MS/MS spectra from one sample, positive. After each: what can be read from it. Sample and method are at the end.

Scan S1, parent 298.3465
strong (>30%): 298.346 [C20H44N+ (precursor)]
medium (5-30%): 186.221 [C12H28N+]
weak (<5%): 85.102 102.128 [C6H16N+] 184.206 187.225 214.253
Interpretation: Ion formula C20H44N+; adduct and structure open. Class: Organonitrogen compounds. Confidence 0.97. It comes off at 10.4 min.

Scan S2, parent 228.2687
strong (>30%): 228.268 [C15H34N+ (precursor)]
medium (5-30%): 116.144 [C7H18N+]
weak (<5%): 106.040 110.072 117.147 147.066 149.082 187.098 188.092 188.106
Interpretation: Ion formula C15H34N+; adduct and structure open. Class: Organonitrogen compounds. Confidence 0.96. It comes off at 10.4 min.

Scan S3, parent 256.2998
strong (>30%): 256.299 [C17H38N+ (precursor)]
medium (5-30%): 144.175 [C9H22N+]
weak (<5%): 145.178 186.222 [C12H28N+ (loss of C5H10)]
Interpretation: Ion formula C17H38N+; adduct and structure open. Class: Organonitrogen compounds. Confidence 1.00. It comes off at 10.4 min.

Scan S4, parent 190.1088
strong (>30%): 148.087 [C8H10N3+ (loss of CH2N2)] 149.082 [C7H9N4+ (loss of C2H3N)] 190.108 [C9H12N5+ (precursor)]
medium (5-30%): 80.050 [C5H6N+] 107.061 [C6H7N2+ (loss of C3H5N3)] 108.056 [C5H6N3+ (loss of C4H6N2)] 110.072 [C5H8N3+ (loss of C4H4N2)] 122.071 [C6H8N3+ (loss of C3H4N2)] 124.087 [C6H10N3+ (loss of C3H2N2)] 150.089
Interpretation: Ion formula C9H12N5+; adduct and structure open. Confidence 0.99. It comes off at 10.4 min.

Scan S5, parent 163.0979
strong (>30%): 81.045 [C4H5N2+ (loss of C4H6N2)] 122.071 [C6H8N3+ (loss of C2H3N)] 136.087 [C7H10N3+ (loss of HCN)] 163.098 [C8H11N4+ (precursor)]
medium (5-30%): 82.053 95.061 [C5H7N2+ (loss of C3H4N2)] 97.076 [C5H9N2+ (loss of C3H2N2)] 121.076 [C7H9N2+ (loss of CH2N2)] 123.079 140.082
Interpretation: Ion formula C8H11N4+; adduct and structure open. Confidence 0.92. It comes off at 10.5 min.

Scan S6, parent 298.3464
strong (>30%): 298.346 [C20H44N+ (precursor)]
medium (5-30%): 186.221 [C12H28N+]
weak (<5%): 102.128 [C6H16N+] 187.225 214.253
Interpretation: Ion formula C20H44N+; adduct and structure open. Class: Organonitrogen compounds. Confidence 0.97. It comes off at 10.5 min.

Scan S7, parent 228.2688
strong (>30%): 228.268 [C15H34N+ (precursor)]
medium (5-30%): 116.144 [C7H18N+]
weak (<5%): 106.040 110.072 117.147 147.066 161.082 187.098 188.092 188.105
Interpretation: Ion formula C15H34N+; adduct and structure open. Class: Organonitrogen compounds. Confidence 0.96. It comes off at 10.5 min.

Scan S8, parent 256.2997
strong (>30%): 256.299 [C17H38N+ (precursor)]
medium (5-30%): 144.175 [C9H22N+]
weak (<5%): 145.178 186.221 [C12H28N+ (loss of C5H10)]
Interpretation: Ion formula C17H38N+; adduct and structure open. Class: Organonitrogen compounds. Confidence 1.00. It comes off at 10.5 min.

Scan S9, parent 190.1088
strong (>30%): 149.082 [C7H9N4+ (loss of C2H3N)] 190.108 [C9H12N5+ (precursor)]
medium (5-30%): 80.050 [C5H6N+] 107.061 [C6H7N2+ (loss of C3H5N3)] 108.056 [C5H6N3+ (loss of C4H6N2)] 110.072 [C5H8N3+ (loss of C4H4N2)] 122.071 [C6H8N3+ (loss of C3H4N2)] 124.087 [C6H10N3+ (loss of C3H2N2)] 148.087 [C8H10N3+ (loss of CH2N2)] 150.089
Interpretation: Ion formula C9H12N5+; adduct and structure open. Confidence 0.97. It comes off at 10.5 min.

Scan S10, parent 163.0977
strong (>30%): 81.045 [C4H5N2+ (loss of C4H6N2)] 122.071 [C6H8N3+ (loss of C2H3N)] 136.087 [C7H10N3+ (loss of HCN)] 163.098 [C8H11N4+ (precursor)]
medium (5-30%): 82.053 83.061 [C4H7N2+ (loss of C4H4N2)] 95.061 [C5H7N2+ (loss of C3H4N2)] 97.076 [C5H9N2+ (loss of C3H2N2)] 123.079 140.082
Interpretation: Ion formula C8H11N4+; adduct and structure open. Confidence 1.00. It comes off at 10.6 min.

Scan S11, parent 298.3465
strong (>30%): 298.346 [C20H44N+ (precursor)]
medium (5-30%): 186.221 [C12H28N+]
weak (<5%): 102.128 [C6H16N+] 184.206 187.225 214.252
Interpretation: Ion formula C20H44N+; adduct and structure open. Class: Organonitrogen compounds. Confidence 0.97. It comes off at 10.6 min.

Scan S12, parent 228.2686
strong (>30%): 228.268 [C15H34N+ (precursor)]
medium (5-30%): 116.144 [C7H18N+]
weak (<5%): 106.040 110.071 117.147 147.067 161.082 187.098 188.092 188.105
Interpretation: Ion formula C15H34N+; adduct and structure open. Class: Organonitrogen compounds. Confidence 0.96. It comes off at 10.6 min.

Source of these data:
Organism: Homo sapiens
MS platform: Q Exactive
Study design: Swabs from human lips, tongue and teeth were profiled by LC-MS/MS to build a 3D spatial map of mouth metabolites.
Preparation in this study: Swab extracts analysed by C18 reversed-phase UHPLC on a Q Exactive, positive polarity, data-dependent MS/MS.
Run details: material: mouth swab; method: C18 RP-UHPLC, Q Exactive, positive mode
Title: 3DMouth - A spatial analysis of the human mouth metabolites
Tags: Human, Swab, Mouth, Teeth
